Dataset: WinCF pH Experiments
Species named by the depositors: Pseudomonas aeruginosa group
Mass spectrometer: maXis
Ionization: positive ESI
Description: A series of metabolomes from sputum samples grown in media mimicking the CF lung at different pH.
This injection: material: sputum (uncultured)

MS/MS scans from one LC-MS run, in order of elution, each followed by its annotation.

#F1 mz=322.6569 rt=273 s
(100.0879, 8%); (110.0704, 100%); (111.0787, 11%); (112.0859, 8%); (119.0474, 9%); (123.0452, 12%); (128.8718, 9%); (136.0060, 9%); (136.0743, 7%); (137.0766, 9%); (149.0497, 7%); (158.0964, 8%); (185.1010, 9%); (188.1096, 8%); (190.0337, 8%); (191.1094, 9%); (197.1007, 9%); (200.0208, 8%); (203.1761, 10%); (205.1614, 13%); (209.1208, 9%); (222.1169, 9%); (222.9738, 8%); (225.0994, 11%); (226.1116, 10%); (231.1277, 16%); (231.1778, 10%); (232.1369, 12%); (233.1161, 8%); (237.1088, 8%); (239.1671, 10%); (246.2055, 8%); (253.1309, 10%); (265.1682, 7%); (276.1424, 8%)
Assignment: No annotation.

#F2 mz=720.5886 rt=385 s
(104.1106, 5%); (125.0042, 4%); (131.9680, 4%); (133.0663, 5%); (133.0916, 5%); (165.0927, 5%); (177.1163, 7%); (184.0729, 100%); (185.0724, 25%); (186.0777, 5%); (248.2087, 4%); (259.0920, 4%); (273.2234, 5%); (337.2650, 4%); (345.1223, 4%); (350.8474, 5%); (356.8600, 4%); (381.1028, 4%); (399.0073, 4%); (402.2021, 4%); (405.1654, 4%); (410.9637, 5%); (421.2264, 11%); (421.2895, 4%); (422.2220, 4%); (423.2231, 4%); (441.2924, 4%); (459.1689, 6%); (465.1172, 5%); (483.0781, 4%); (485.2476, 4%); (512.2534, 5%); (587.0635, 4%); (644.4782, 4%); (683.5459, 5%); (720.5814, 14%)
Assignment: Level 3: PC O-32:0 | C40H82NO7P | [M+H]+.
Assigned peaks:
  184.0729 C5H15NO4P+
  720.5814 C40H83NO7P+ precursor

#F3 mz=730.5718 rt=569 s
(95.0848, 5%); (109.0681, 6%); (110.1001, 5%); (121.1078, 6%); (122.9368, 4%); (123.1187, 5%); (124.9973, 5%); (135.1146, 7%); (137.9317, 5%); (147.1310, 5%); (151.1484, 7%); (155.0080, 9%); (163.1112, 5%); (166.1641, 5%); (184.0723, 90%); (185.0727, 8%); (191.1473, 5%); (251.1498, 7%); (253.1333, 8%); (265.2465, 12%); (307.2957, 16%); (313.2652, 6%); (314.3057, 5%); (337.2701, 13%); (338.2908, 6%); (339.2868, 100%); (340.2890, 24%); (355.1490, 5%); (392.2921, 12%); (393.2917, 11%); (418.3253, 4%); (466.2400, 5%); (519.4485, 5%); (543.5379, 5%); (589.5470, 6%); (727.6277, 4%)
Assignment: The ion is C41H81NO7P+. Confidence 0.97.
Assigned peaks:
  95.0848 C7H11+
  151.1484 C11H19+
  163.1112 C11H15O+
  184.0723 C5H15NO4P+
  314.3057 C19H40NO2+
  339.2868 C21H39O3+
